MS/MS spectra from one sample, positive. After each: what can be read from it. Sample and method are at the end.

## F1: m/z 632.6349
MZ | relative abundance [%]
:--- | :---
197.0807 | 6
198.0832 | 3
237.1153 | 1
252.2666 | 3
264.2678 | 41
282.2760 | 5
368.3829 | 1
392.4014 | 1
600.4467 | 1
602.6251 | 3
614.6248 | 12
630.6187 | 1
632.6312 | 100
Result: Lipid: Cer 18:1;O2/24:0 (C42H83NO3, [M+H-H2O]+). RT 9.9 min.
Assigned peaks: m/z 264.2678 C18H34N+; m/z 602.6251 C41H80NO+; m/z 614.6248 C42H80NO+; m/z 632.6312 C42H82NO2+ precursor

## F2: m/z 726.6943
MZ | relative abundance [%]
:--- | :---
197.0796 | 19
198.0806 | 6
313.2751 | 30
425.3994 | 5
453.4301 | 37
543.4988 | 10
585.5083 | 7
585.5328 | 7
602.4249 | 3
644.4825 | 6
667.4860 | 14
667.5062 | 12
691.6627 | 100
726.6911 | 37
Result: diacylglycerol; DG 16:0_26:0; C45H88O5; [M+NH4]+. RT 9.9 min.
Assigned peaks: m/z 313.2751 C19H37O3+; m/z 425.3994 C27H53O3+; m/z 453.4301 C29H57O3+; m/z 543.4988 C33H67O5+; m/z 691.6627 C45H87O4+; m/z 726.6911 C45H92NO5+ precursor

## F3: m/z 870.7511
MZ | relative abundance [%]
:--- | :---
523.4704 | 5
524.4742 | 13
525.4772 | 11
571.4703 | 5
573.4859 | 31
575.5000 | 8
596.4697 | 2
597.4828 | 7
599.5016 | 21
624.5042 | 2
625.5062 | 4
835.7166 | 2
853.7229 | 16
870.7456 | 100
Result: Level 4: C55H100NO6+. RT 10.0 min.
Assigned peaks: m/z 523.4704 C33H63O4+; m/z 571.4703 C37H63O4+; m/z 573.4859 C37H65O4+; m/z 599.5016 C39H67O4+; m/z 625.5062 C40H67NO4+•; m/z 835.7166 C55H95O5+; m/z 870.7456 C55H100NO6+ precursor

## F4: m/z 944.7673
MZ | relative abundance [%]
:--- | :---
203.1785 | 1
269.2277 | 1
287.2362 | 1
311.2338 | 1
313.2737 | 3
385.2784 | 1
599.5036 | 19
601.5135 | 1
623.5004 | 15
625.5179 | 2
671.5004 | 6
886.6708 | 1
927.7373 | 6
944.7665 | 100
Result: The ion is C61H102NO6+. Likely class: Glycerolipids. RT 10.0 min.
Assigned peaks: m/z 269.2277 C20H29+; m/z 313.2737 C19H37O3+; m/z 599.5036 C39H67O4+; m/z 623.5004 C41H67O4+; m/z 625.5179 C41H69O4+; m/z 671.5004 C45H67O4+; m/z 944.7665 C61H102NO6+ precursor

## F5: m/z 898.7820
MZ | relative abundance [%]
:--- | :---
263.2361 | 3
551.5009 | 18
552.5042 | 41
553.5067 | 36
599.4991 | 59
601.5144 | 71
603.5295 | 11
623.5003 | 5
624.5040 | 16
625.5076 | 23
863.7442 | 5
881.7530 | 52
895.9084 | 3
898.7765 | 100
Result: Precursor ion composition C57H104NO6+; no structure assigned. RT 10.2 min.
Assigned peaks: m/z 263.2361 C18H31O+; m/z 551.5009 C35H67O4+; m/z 625.5076 C40H67NO4+•; m/z 898.7765 C57H104NO6+ precursor

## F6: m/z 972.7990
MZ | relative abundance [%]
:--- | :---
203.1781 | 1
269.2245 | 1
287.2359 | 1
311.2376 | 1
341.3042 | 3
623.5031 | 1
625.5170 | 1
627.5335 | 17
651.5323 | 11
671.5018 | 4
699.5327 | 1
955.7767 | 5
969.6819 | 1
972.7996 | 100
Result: triacylglycerol; TG 60:10; C63H102O6; [M+NH4]+. RT 10.2 min.
Assigned peaks: m/z 287.2359 C20H31O+; m/z 311.2376 C22H31O+; m/z 341.3042 C21H41O3+; m/z 623.5031 C41H67O4+; m/z 625.5170 C41H69O4+; m/z 627.5335 C41H71O4+; m/z 651.5323 C43H71O4+; m/z 671.5018 C45H67O4+; m/z 955.7767 C63H103O6+; m/z 972.7996 C63H106NO6+ precursor

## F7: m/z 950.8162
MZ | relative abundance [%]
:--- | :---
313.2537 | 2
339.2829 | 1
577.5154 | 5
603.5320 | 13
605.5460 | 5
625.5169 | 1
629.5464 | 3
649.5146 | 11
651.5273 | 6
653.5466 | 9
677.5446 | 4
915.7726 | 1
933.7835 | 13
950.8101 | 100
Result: Formula only (level 4): ion C61H108NO6+; adduct uncertain. RT 10.4 min.
Assigned peaks: m/z 313.2537 C22H33O+; m/z 603.5320 C39H71O4+; m/z 625.5169 C41H69O4+; m/z 950.8101 C61H108NO6+ precursor

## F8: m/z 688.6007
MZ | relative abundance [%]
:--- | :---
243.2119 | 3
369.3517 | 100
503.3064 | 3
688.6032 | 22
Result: Level 3: CE 20:5 | C47H74O2 | [M+NH4]+. RT 10.4 min.
Assigned peaks: m/z 369.3517 C27H45+; m/z 688.6032 C47H78NO2+ precursor

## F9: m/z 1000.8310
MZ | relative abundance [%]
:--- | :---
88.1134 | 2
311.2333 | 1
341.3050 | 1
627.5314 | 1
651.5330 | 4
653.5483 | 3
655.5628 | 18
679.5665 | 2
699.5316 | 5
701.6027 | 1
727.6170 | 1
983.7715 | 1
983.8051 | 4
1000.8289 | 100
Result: triacylglycerol; TG 62:10; C65H106O6; [M+NH4]+. RT 10.5 min.
Assigned peaks: m/z 341.3050 C21H41O3+; m/z 651.5330 C43H71O4+; m/z 653.5483 C43H73O4+; m/z 679.5665 C45H75O4+; m/z 699.5316 C47H71O4+; m/z 983.8051 C65H107O6+; m/z 1000.8289 C65H110NO6+ precursor

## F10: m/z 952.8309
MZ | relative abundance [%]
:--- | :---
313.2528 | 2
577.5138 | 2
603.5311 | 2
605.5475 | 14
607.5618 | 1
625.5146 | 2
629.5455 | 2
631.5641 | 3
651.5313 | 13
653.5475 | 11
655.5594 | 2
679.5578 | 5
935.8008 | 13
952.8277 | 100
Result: The ion is C61H110NO6+. Likely class: Glycerolipids. RT 10.6 min.
Assigned peaks: m/z 313.2528 C22H33O+; m/z 605.5475 C39H73O4+; m/z 631.5641 C41H75O4+; m/z 653.5475 C43H73O4+; m/z 679.5578 C44H73NO4+•; m/z 952.8277 C61H110NO6+ precursor

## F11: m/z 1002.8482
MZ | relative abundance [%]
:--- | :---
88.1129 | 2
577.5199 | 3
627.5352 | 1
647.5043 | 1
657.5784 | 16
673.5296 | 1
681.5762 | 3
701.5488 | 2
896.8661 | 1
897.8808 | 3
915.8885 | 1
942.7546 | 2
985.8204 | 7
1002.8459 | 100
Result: Formula only (level 4): ion C65H112NO6+; adduct uncertain. RT 10.6 min.
Assigned peaks: m/z 88.1129 C5H14N+; m/z 577.5199 C37H69O4+; m/z 627.5352 C41H71O4+; m/z 647.5043 C43H67O4+; m/z 701.5488 C47H73O4+; m/z 985.8204 C65H109O6+; m/z 1002.8459 C65H112NO6+ precursor

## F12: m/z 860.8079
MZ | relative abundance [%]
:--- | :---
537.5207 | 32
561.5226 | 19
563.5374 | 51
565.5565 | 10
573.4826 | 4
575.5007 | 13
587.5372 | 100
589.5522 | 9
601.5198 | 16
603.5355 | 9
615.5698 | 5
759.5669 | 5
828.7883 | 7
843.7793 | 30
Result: C55H106NO5+; most likely C55H102O5 as [M+NH4]+. No structure assigned. Likely class: Glycerolipids. RT 10.8 min.
Assigned peaks: m/z 561.5226 C37H69O3+; m/z 563.5374 C37H71O3+; m/z 565.5565 C37H73O3+; m/z 575.5007 C37H67O4+; m/z 587.5372 C39H71O3+; m/z 603.5355 C39H71O4+; m/z 615.5698 C41H75O3+; m/z 843.7793 C55H103O5+

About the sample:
Species: Mus musculus
Genotype: db/m
Enos background: +/+
Material: kidney
Health: control
Dataset: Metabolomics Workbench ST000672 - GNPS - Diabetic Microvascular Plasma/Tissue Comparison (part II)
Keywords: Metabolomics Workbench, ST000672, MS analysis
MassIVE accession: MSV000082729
